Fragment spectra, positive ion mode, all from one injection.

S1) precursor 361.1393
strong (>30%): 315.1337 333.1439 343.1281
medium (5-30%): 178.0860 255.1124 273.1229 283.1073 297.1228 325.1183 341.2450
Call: Likely formula C18H20N2O6 ([M+H]+, ion C18H21N2O6+). Estimated probability 0.89. Eluted at 5.6 min.
Peak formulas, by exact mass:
178.0860 C10H12NO2+
255.1124 C15H15N2O2+
273.1229 C15H17N2O3+ loss of C3H4O3
283.1073 C16H15N2O3+ loss of C2H6O3
297.1228 C17H17N2O3+ loss of CH2O2 + H2O
315.1337 C17H19N2O4+ loss of CH2O2
325.1183 C18H17N2O4+ loss of 2 H2O
333.1439 C17H21N2O5+ loss of CO
343.1281 C18H19N2O5+ loss of H2O

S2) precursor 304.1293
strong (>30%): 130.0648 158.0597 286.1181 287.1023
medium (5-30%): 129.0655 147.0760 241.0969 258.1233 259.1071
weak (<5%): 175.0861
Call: Likely formula C15H17N3O4 ([M+H]+, ion C15H18N3O4+). Class: Carboxylic acids and derivatives. Estimated probability 0.99. Eluted at 5.2 min.
Candidates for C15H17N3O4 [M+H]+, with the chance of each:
indol-3-ylacetylglutamine, NC(=O)CCC(NC(=O)Cc1c[nH]c2ccccc12)C(=O)O: 0.38
NC(=O)CCC(NC(=O)Cc1cc2ccccc2[nH]1)C(=O)O: 0.04
not listed: 0.58
Peak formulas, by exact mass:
129.0655 C5H9N2O2+
130.0648 C9H8N+
147.0760 C5H11N2O3+
158.0597 C10H8NO+
241.0969 C14H13N2O2+ loss of CH5NO2
258.1233 C14H16N3O2+ loss of CH2O2
259.1071 C14H15N2O3+ loss of CH3NO
286.1181 C15H16N3O3+ loss of H2O
287.1023 C15H15N2O4+ loss of NH3

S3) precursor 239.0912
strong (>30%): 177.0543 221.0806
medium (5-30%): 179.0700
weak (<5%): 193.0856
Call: Ion formula C12H15O5+; adduct and structure open. Estimated probability 1.00. Eluted at 5.0 min.
Peak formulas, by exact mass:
177.0543 C10H9O3+ loss of C2H6O2
179.0700 C10H11O3+ loss of C2H4O2
193.0856 C11H13O3+ loss of CH2O2
221.0806 C12H13O4+ loss of H2O

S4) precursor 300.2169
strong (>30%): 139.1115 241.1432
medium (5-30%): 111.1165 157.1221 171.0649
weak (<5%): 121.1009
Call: Ion formula C16H30NO4+; adduct and structure open. Estimated probability 0.99. Eluted at 7.1 min.
Peak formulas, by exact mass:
111.1165 C8H15+
139.1115 C9H15O+
157.1221 C9H17O2+
171.0649 C8H11O4+
241.1432 C13H21O4+ loss of C3H9N

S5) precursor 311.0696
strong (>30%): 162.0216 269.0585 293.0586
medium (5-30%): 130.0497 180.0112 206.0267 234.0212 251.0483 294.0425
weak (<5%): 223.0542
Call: Likely formula C13H14N2O5S ([M+H]+, ion C13H15N2O5S+). Estimated probability 0.92. Eluted at 4.4 min.
Peak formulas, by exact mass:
130.0497 C5H8NO3+
162.0216 C5H8NO3S+
180.0112 C8H6NO2S+
206.0267 C10H8NO2S+
234.0212 C11H8NO3S+ loss of C2H7NO2
251.0483 C11H11N2O3S+ loss of C2H4O2
269.0585 C11H13N2O4S+ loss of C2H2O
293.0586 C13H13N2O4S+ loss of H2O
294.0425 C13H12NO5S+ loss of NH3

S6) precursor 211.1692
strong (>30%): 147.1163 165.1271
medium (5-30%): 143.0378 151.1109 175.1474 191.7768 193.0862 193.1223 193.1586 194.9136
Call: Ion formula C13H23O2+; adduct and structure open. Estimated probability 0.96. Eluted at 6.6 min.
Peak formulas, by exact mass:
147.1163 C11H15+ loss of C2H8O2
151.1109 C10H15O+ loss of C3H8O
165.1271 C11H17O+ loss of C2H6O
175.1474 C13H19+ loss of 2 H2O
193.1586 C13H21O+ loss of H2O

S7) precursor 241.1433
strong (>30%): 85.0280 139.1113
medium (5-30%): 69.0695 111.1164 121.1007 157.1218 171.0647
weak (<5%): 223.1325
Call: Ion formula C13H21O4+; adduct and structure open. Estimated probability 0.98. Eluted at 7.1 min.
Peak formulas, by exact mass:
69.0695 C5H9+
85.0280 C4H5O2+
111.1164 C8H15+
121.1007 C9H13+
139.1113 C9H15O+
157.1218 C9H17O2+ loss of C4H4O2
171.0647 C8H11O4+ loss of C5H10
223.1325 C13H19O3+ loss of H2O

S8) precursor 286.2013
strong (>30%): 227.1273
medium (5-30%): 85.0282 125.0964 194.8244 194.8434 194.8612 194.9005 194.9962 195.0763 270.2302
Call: Ion formula C15H28NO4+; adduct and structure open. Estimated probability 0.96. Eluted at 6.6 min.
Peak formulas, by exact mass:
85.0282 C4H5O2+
125.0964 C8H13O+
227.1273 C12H19O4+ loss of C3H9N

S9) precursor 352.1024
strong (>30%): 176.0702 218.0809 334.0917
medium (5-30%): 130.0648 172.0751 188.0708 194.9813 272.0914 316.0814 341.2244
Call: Likely formula C16H17NO8 ([M+H]+, ion C16H18NO8+). Estimated probability 0.97. Eluted at 5.6 min.
Candidates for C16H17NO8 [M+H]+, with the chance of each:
O=C(O)Cc1cn(C2OC(C(=O)O)C(O)C(O)C2O)c2ccccc12 (in silico): 0.17
not listed: 0.83
Peak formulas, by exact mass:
130.0648 C9H8N+
172.0751 C11H10NO+
176.0702 C10H10NO2+
188.0708 C11H10NO2+
218.0809 C12H12NO3+
272.0914 C15H14NO4+ loss of CH4O4
316.0814 C16H14NO6+ loss of 2 H2O
334.0917 C16H16NO7+ loss of H2O

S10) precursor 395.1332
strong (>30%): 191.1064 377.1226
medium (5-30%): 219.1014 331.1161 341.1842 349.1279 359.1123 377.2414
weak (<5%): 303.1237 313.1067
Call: Ion formula C19H23O9+; adduct and structure open. Estimated probability 0.98. Eluted at 6.6 min.
Peak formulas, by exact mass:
191.1064 C12H15O2+
219.1014 C13H15O3+
313.1067 C18H17O5+ loss of CH6O4
331.1161 C18H19O6+ loss of CH2O2 + H2O
349.1279 C18H21O7+ loss of CH2O2
359.1123 C19H19O7+ loss of 2 H2O
377.1226 C19H21O8+ loss of H2O

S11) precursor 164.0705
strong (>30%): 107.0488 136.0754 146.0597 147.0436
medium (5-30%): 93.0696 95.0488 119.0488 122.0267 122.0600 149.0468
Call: Likely formula C9H9NO2 ([M+H]+, ion C9H10NO2+). Estimated probability 0.92. Eluted at 5.1 min.
Candidates, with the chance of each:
2-hydroxy-3-(4-hydroxyphenyl)propanenitrile, N#CC(O)Cc1ccc(O)cc1 as [M+H]+: 0.19
3-(4-hydroxyphenyl)-2-iminopropanal, N=C(C=O)Cc1ccc(O)cc1 as [M+H]+: 0.03
3-Hydroxyphenylalanine, NC(Cc1cccc(O)c1)C(=O)O as [M+H-H2O]+: 0.03
not listed: 0.75
Peak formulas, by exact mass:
93.0696 C7H9+ loss of C2HNO2
95.0488 C6H7O+ loss of C3H3NO
107.0488 C7H7O+ loss of C2H3NO
119.0488 C8H7O+ loss of CH3NO
122.0600 C7H8NO+ loss of C2H2O
136.0754 C8H10NO+ loss of CO
146.0597 C9H8NO+ loss of H2O
147.0436 C9H7O2+ loss of NH3

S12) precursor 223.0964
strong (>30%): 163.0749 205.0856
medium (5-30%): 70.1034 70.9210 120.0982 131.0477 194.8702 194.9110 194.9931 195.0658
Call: Ion formula C12H15O4+; adduct and structure open. Estimated probability 1.00. Eluted at 4.3 min.
Peak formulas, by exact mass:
163.0749 C10H11O2+ loss of C2H4O2
205.0856 C12H13O3+ loss of H2O

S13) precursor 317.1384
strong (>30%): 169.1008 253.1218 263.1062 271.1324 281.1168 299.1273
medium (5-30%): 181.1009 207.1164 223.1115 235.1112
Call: Ion formula C18H21O5+; adduct and structure open. Estimated probability 0.98. Eluted at 6.3 min.
Peak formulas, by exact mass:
169.1008 C13H13+
181.1009 C14H13+
207.1164 C16H15+
223.1115 C16H15O+ loss of C2H6O4
235.1112 C17H15O+ loss of CH6O4
253.1218 C17H17O2+ loss of CH2O2 + H2O
263.1062 C18H15O2+ loss of 3 H2O
271.1324 C17H19O3+ loss of CH2O2
281.1168 C18H17O3+ loss of 2 H2O
299.1273 C18H19O4+ loss of H2O

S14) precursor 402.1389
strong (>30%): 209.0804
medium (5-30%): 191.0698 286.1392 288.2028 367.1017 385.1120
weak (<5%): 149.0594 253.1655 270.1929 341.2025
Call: Likely formula C17H20O10 ([M+NH4]+, ion C17H24NO10+). Estimated probability 0.97. Eluted at 4.7 min.
Peak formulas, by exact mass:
191.0698 C11H11O3+
209.0804 C11H13O4+
367.1017 C17H19O9+ loss of H2O + NH3
385.1120 C17H21O10+ loss of NH3

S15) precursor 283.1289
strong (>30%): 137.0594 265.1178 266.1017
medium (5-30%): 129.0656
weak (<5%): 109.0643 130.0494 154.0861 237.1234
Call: Likely formula C13H18N2O5 ([M+H]+, ion C13H19N2O5+). Estimated probability 0.93. Eluted at 5.7 min.
Peak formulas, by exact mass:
109.0643 C7H9O+
129.0656 C5H9N2O2+
130.0494 C5H8NO3+
137.0594 C8H9O2+
265.1178 C13H17N2O4+ loss of H2O
266.1017 C13H16NO5+ loss of NH3

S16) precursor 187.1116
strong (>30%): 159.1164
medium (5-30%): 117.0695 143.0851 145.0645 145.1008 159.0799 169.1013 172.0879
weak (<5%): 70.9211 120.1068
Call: Ion formula C13H15O+; adduct and structure open. Estimated probability 0.99. Eluted at 6.3 min.
Peak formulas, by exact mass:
117.0695 C9H9+ loss of C4H6O
143.0851 C11H11+ loss of C2H4O
145.0645 C10H9O+ loss of C3H6
145.1008 C11H13+ loss of C2H2O
159.0799 C11H11O+ loss of C2H4
159.1164 C12H15+ loss of CO
169.1013 C13H13+ loss of H2O

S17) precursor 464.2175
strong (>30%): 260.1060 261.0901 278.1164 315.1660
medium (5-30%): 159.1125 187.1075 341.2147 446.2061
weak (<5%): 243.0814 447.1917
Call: Likely formula C18H33N5O7S ([M+H]+, ion C18H34N5O7S+). Estimated probability 0.95. Eluted at 4.2 min.
Peak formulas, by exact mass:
159.1125 C7H15N2O2+
187.1075 C8H15N2O3+
260.1060 C10H18N3O3S+
261.0901 C10H17N2O4S+
278.1164 C10H20N3O4S+
315.1660 C13H23N4O5+
446.2061 C18H32N5O6S+ loss of H2O

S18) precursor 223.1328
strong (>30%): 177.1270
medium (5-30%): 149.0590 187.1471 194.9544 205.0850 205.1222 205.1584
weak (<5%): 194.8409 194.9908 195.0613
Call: Ion formula C13H19O3+; adduct and structure open. Estimated probability 0.98. Eluted at 6.5 min.
Peak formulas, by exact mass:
149.0590 C9H9O2+ loss of C4H10O
177.1270 C12H17O+ loss of CH2O2
205.1222 C13H17O2+ loss of H2O

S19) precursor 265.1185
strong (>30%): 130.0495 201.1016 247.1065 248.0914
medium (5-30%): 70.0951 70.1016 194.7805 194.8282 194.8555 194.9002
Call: Ion formula C13H17N2O4+; adduct and structure open. Estimated probability 0.97. Eluted at 5.4 min.
Candidates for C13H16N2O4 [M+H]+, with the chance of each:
Phenylacetylglutamine, NC(=O)CCC(NC(=O)Cc1ccccc1)C(=O)O: 0.19
not listed: 0.81
Peak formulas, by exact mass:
130.0495 C5H8NO3+
201.1016 C12H13N2O+ loss of CH2O2 + H2O
247.1065 C13H15N2O3+ loss of H2O
248.0914 C13H14NO4+ loss of NH3

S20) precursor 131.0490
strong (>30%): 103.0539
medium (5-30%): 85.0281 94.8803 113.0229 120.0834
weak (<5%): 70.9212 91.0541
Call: Likely formula C9H6O ([M+H]+, ion C9H7O+). Estimated probability 0.95. Eluted at 6.5 min.
Candidates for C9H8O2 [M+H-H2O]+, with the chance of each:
Cinnamic acid, O=C(O)C=Cc1ccccc1: 0.16
not listed: 0.84
Peak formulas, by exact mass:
103.0539 C8H7+ loss of CO

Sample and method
Organism or sample type: Homo sapiens
Acquired on: LTQ Orbitrap
Material: urine
Treatment: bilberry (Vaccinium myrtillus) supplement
Method: positive ionization, DDA, LTQ Orbitrap
Time: 24 h
Dataset: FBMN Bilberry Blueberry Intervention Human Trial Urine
